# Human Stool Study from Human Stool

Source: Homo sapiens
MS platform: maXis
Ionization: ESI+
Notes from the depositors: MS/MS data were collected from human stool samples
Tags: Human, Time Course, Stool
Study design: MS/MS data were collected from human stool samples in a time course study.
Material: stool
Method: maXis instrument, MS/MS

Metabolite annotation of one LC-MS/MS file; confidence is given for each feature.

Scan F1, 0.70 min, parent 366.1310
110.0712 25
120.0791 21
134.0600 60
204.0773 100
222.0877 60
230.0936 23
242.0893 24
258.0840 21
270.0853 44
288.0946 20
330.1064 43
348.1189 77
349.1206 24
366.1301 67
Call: The ion is C16H20N3O7+. (p = 0.91).
Fragment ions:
- 110.0712 C5H8N3+
- 134.0600 C8H8NO+
- 204.0773 C10H10N3O2+
- 222.0877 C10H12N3O3+
- 242.0893 C10H14N2O5+•
- 258.0840 C10H14N2O6+•
- 270.0853 C11H14N2O6+•
- 288.0946 C11H16N2O7+•
- 330.1064 C16H16N3O5+ loss of 2 H2O
- 348.1189 C16H18N3O6+ loss of H2O
- 366.1301 C16H20N3O7+ (precursor)

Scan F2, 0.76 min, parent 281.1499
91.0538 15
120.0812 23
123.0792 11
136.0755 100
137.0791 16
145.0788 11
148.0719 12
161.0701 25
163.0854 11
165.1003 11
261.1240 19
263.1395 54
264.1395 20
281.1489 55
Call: Likely formula C14H20N2O4 ([M+H]+, ion C14H21N2O4+). (p = 0.85).
Ranked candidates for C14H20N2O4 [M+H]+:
- Tyrosyl-Valine, CC(C)C(NC(=O)C(N)Cc1ccc(O)cc1)C(=O)O: 0.14
- CCCC(NC(=O)C(N)Cc1ccc(O)cc1)C(=O)O (in silico): 0.04
- CCCC(N)C(=O)NC(Cc1ccc(O)cc1)C(=O)O: 0.03
- none of these: 0.79
Fragment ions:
- 91.0538 C7H7+
- 120.0812 C8H10N+
- 136.0755 C8H10NO+
- 161.0701 C9H9N2O+
- 163.0854 C9H11N2O+
- 263.1395 C14H19N2O3+ loss of H2O
- 281.1489 C14H21N2O4+ (precursor)

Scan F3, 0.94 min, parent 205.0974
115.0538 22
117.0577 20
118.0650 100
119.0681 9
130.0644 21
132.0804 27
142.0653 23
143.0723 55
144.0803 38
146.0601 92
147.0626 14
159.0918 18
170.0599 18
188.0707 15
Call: C11H12N2O2, seen as [M+H]+. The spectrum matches Tryptophan, c1(CC(N)C(=O)O)c[nH]c2ccccc12 (MSI level 2).
Fragment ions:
- 115.0538 C9H7+ loss of C2H6N2O2
- 117.0577 C8H7N+•
- 118.0650 C8H8N+ from *c1c[nH]c2ccccc12
- 130.0644 C9H8N+ indolylmethyl (quinolinium)
- 132.0804 C9H10N+ from *Cc1c[nH]c2ccccc12
- 142.0653 C10H8N+ loss of CH5NO2
- 143.0723 C10H9N+•
- 144.0803 C10H10N+ loss of CH3NO2
- 146.0601 C9H8NO+ loss of C2H5NO
- 159.0918 C10H11N2+ tryptophan immonium
- 170.0599 C11H8NO+ loss of H2O + NH3
- 188.0707 C11H10NO2+ loss of NH3

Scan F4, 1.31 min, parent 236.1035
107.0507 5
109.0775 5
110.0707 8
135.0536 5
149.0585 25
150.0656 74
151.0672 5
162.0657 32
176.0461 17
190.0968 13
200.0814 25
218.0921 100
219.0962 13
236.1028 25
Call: Likely formula C11H13N3O3 ([M+H]+, ion C11H14N3O3+). (p = 0.97).
Ranked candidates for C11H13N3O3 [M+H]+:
- O=C(O)CCCNc1nc2ccc(O)cc2[nH]1 (in silico): 0.18
- none of these: 0.82
Fragment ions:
- 110.0707 C5H8N3+
- 149.0585 C7H7N3O+•
- 150.0656 C7H8N3O+ loss of C4H6O2
- 162.0657 C8H8N3O+ loss of C3H6O2
- 176.0461 C8H6N3O2+ loss of C3H8O
- 190.0968 C10H12N3O+ loss of CH2O2
- 200.0814 C11H10N3O+ loss of 2 H2O
- 218.0921 C11H12N3O2+ loss of H2O
- 236.1028 C11H14N3O3+ (precursor)

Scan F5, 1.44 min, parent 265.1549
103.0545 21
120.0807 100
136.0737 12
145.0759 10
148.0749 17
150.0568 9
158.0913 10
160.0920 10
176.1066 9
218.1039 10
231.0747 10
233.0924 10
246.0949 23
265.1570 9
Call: Likely formula C14H20N2O3 ([M+H]+, ion C14H21N2O3+). (p = 0.95).
Fragment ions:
- 103.0545 C8H7+
- 120.0807 C8H10N+
- 145.0759 C9H9N2+
- 148.0749 C9H10NO+
- 176.1066 C11H14NO+ loss of C3H7NO2
- 218.1039 C12H14N2O2+•
- 265.1570 C14H21N2O3+ (precursor)

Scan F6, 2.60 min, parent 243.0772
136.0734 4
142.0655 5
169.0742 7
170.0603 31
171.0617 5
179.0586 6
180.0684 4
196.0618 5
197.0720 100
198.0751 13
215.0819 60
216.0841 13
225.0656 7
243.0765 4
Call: Likely formula C13H10N2O3 ([M+H]+, ion C13H11N2O3+). (p = 0.98).
Ranked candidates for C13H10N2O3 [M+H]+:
- Cc1nc(C(=O)O)cc2c1[nH]c1ccc(O)cc12 (in silico): 0.08
- 5-(6-hydroxy-1H-indol-3-yl)-1H-pyrrole-2-carboxylic acid, O=C(O)c1ccc(-c2c[nH]c3cc(O)ccc23)[nH]1: 0.04
- Cc1nc(C(=O)O)cc2c1[nH]c1cc(O)ccc12 (in silico): 0.03
- 5-(4-hydroxy-1H-indol-3-yl)-1H-pyrrole-2-carboxylic acid, O=C(O)c1ccc(-c2c[nH]c3cccc(O)c23)[nH]1: 0.03
- none of these: 0.82
Fragment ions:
- 142.0655 C10H8N+
- 170.0603 C11H8NO+ loss of C2H3NO2
- 197.0720 C12H9N2O+ loss of CH2O2
- 215.0819 C12H11N2O2+ loss of CO
- 225.0656 C13H9N2O2+ loss of H2O
- 243.0765 C13H11N2O3+ (precursor)

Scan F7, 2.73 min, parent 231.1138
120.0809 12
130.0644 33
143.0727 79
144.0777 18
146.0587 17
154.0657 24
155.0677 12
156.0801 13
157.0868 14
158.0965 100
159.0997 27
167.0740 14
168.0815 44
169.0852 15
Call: C13H14N2O2, [M+H]+: Tetrahydroharman-3-carboxylic acid or an isomer (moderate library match). CC1NC(C(=O)O)Cc2c1[nH]c1ccccc21.
Fragment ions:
- 130.0644 C9H8N+
- 143.0727 C10H9N+•
- 154.0657 C11H8N+ loss of C2H7NO2
- 156.0801 C11H10N+ loss of C2H5NO2
- 158.0965 C11H12N+ loss of C2H3NO2
- 167.0740 C12H9N+•
- 168.0815 C12H10N+ loss of CH5NO2

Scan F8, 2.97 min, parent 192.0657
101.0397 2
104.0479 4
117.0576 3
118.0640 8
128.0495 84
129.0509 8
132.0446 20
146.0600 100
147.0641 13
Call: C10H9NO3, seen as [M+H]+. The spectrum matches (2-oxo-2,3-dihydro-1H-indol-3-yl)acetic acid, O=C(O)CC1C(O)=Nc2ccccc21 (MSI level 2). Ambiguous: 2-oxo-1,2,3,4-tetrahydroquinoline-4-carboxylic acid (O=C1CC(C(=O)O)c2ccccc2N1) fits too.
Fragment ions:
- 101.0397 C8H5+ loss of C2H5NO3
- 118.0640 C8H8N+ loss of C2H2O3
- 128.0495 C9H6N+ loss of CH2O2 + H2O
- 132.0446 C8H6NO+ loss of C2H4O2
- 146.0600 C9H8NO+ loss of CH2O2

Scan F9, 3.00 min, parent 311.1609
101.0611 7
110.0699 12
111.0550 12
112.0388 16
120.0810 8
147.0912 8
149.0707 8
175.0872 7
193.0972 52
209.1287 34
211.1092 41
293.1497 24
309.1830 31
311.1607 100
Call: Formula C15H22N2O5 ([M+H]+), rings plus double bonds: 6. No structure assigned.
Fragment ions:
- 111.0550 C5H7N2O+
- 112.0388 C5H6NO2+
- 120.0810 C8H10N+
- 147.0912 C9H11N2+
- 149.0707 C8H9N2O+
- 175.0872 C10H11N2O+
- 193.0972 C10H13N2O2+
- 209.1287 C11H17N2O2+
- 211.1092 C10H15N2O3+
- 293.1497 C15H21N2O4+ loss of H2O
- 311.1607 C15H23N2O5+ (precursor)

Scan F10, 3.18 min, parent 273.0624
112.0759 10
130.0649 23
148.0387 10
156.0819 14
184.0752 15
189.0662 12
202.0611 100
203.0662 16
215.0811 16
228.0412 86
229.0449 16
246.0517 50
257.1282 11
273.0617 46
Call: The ion is C12H9N4O4+. (p = 0.99).
Fragment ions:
- 130.0649 C9H8N+
- 148.0387 C8H6NO2+
- 184.0752 C10H8N4+•
- 189.0662 C10H9N2O2+ loss of C2N2O2
- 202.0611 C10H8N3O2+ loss of C2HNO2
- 228.0412 C11H6N3O3+ loss of CH3NO
- 246.0517 C11H8N3O4+ loss of HCN
- 273.0617 C12H9N4O4+ (precursor)

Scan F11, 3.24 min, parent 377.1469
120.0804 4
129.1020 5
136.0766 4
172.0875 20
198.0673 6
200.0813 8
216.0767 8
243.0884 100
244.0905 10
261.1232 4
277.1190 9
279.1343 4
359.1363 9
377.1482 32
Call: [M+H]+ of C17H20N4O6: Riboflavin, Cc1cc2nc3c(=O)[nH]c(=O)nc-3n(CC(O)C(O)C(O)CO)c2cc1C. (p = 0.90).
Ranked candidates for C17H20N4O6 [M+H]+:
- Riboflavin, Cc1cc2nc3c(=O)[nH]c(=O)nc-3n(CC(O)C(O)C(O)CO)c2cc1C: 0.90
- none of these: 0.10
Fragment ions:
- 120.0804 C8H10N+
- 129.1020 C6H13N2O+
- 136.0766 C8H10NO+
- 172.0875 C10H10N3+
- 200.0813 C11H10N3O+
- 216.0767 C11H10N3O2+
- 243.0884 C12H11N4O2+ from *n1c2nc(=O)[nH]c(=O)c-2nc2cc(C)c(C)cc21
- 261.1232 C14H17N2O3+
- 277.1190 C14H17N2O4+
- 359.1363 C17H19N4O5+ loss of H2O
- 377.1482 C17H21N4O6+ (precursor)

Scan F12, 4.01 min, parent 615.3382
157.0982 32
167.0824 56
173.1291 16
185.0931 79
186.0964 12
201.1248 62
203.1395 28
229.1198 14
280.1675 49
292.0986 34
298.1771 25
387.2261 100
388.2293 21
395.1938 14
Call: Likely formula C27H46N6O10 ([M+H]+, ion C27H47N6O10+). Class: Polypeptides. (p = 0.98).
Fragment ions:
- 157.0982 C7H13N2O2+
- 167.0824 C8H11N2O2+
- 173.1291 C8H17N2O2+
- 185.0931 C8H13N2O3+
- 201.1248 C9H17N2O3+
- 203.1395 C9H19N2O3+
- 298.1771 C14H24N3O4+

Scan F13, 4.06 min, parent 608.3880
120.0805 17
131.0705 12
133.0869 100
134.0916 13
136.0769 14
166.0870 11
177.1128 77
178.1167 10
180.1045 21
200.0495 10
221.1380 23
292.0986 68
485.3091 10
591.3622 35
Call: [M+NH4]+ of C26H54O14: HO-PEG13-OH, OCCOCCOCCOCCOCCOCCOCCOCCOCCOCCOCCOCCOCCO. (p = 0.99).
Ranked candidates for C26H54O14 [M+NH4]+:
- HO-PEG13-OH, OCCOCCOCCOCCOCCOCCOCCOCCOCCOCCOCCOCCOCCO: 0.99
- none of these: 0.01
Fragment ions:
- 131.0705 C6H11O3+
- 133.0869 C6H13O3+ from *CCOCCOCCO
- 166.0870 C9H12NO2+
- 177.1128 C8H17O4+ from *CCOCCOCCOCCO
- 221.1380 C10H21O5+ from *CCOCCOCCOCCOCCO
- 591.3622 C26H55O14+ loss of NH3

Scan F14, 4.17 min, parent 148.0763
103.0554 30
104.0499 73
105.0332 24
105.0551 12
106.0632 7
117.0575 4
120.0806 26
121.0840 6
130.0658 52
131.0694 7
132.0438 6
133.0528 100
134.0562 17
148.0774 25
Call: C9H9NO, [M+H]+: 3-methyl-2-oxindole or an isomer (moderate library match). CC1C(=O)Nc2ccccc21 The spectrum does not separate it from Cc1c(O)[nH]c2ccccc12.
Fragment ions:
- 104.0499 C7H6N+ loss of C2H4O
- 105.0332 C7H5O+ loss of C2H5N
- 120.0806 C8H10N+ loss of CO
- 130.0658 C9H8N+ loss of H2O
- 133.0528 C8H7NO+•
- 148.0774 C9H10NO+ (precursor)

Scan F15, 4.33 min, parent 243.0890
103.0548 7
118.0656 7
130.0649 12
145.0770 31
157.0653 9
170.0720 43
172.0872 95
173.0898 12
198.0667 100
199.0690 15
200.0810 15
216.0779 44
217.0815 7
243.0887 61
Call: Neutral formula C12H10N4O2 ([M+H]+); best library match lumichrome, SMILES Cc1cc2nc3[nH]c(=O)[nH]c(=O)c3nc2cc1C.
Fragment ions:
- 103.0548 C8H7+
- 118.0656 C8H8N+
- 130.0649 C9H8N+
- 145.0770 C9H9N2+ loss of C3H2N2O2
- 170.0720 C10H8N3+ loss of C2H3NO2
- 172.0872 C10H10N3+ loss of C2HNO2
- 198.0667 C11H8N3O+ loss of CH3NO
- 200.0810 C11H10N3O+ loss of HNCO
- 216.0779 C11H10N3O2+ loss of HCN
- 243.0887 C12H11N4O2+ (precursor)

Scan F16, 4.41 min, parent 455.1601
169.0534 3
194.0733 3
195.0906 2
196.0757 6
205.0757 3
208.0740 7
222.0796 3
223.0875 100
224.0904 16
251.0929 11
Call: The ion is C22H24ClN6O3+. Class: Azoles. (p = 0.97).
Fragment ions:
- 196.0757 C13H10NO+
- 208.0740 C8H15ClNO3+

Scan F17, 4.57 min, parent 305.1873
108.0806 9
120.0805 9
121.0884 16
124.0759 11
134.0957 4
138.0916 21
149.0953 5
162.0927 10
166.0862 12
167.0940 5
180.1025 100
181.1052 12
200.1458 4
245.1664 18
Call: The ion is C17H25N2O3+. (p = 0.98).
Fragment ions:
- 108.0806 C7H10N+
- 120.0805 C8H10N+
- 121.0884 C8H11N+•
- 124.0759 C7H10NO+
- 138.0916 C8H12NO+
- 149.0953 C10H13O+
- 166.0862 C9H12NO2+
- 180.1025 C10H14NO2+
- 245.1664 C15H21N2O+ loss of C2H4O2

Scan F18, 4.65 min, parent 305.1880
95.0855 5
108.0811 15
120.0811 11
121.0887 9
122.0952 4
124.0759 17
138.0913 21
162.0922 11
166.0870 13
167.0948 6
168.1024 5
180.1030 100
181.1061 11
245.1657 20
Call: The ion is C17H25N2O3+. (p = 0.98).
Fragment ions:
- 95.0855 C7H11+
- 108.0811 C7H10N+
- 120.0811 C8H10N+
- 124.0759 C7H10NO+
- 138.0913 C8H12NO+
- 162.0922 C10H12NO+
- 166.0870 C9H12NO2+
- 168.1024 C9H14NO2+
- 180.1030 C10H14NO2+
- 245.1657 C15H21N2O+ loss of C2H4O2

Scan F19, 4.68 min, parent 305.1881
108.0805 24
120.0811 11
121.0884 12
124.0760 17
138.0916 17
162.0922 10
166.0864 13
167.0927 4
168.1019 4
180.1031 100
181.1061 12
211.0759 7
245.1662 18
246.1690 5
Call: The ion is C17H25N2O3+. (p = 0.98).
Fragment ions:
- 108.0805 C7H10N+
- 120.0811 C8H10N+
- 121.0884 C8H11N+•
- 124.0760 C7H10NO+
- 138.0916 C8H12NO+
- 162.0922 C10H12NO+
- 166.0864 C9H12NO2+
- 168.1019 C9H14NO2+
- 180.1031 C10H14NO2+
- 245.1662 C15H21N2O+ loss of C2H4O2

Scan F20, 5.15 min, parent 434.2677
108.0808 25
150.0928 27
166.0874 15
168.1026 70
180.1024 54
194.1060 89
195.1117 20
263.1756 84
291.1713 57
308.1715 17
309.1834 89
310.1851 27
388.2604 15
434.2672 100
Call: The ion is C23H36N3O5+. (p = 0.94).
Fragment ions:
- 108.0808 C7H10N+
- 166.0874 C9H12NO2+
- 168.1026 C9H14NO2+
- 180.1024 C10H14NO2+
- 194.1060 C10H14N2O2+•
- 263.1756 C15H23N2O2+
- 291.1713 C16H23N2O3+
- 308.1715 C16H24N2O4+•
- 309.1834 C21H25O2+
- 388.2604 C22H34N3O3+ loss of CH2O2
- 434.2672 C23H36N3O5+ (precursor)
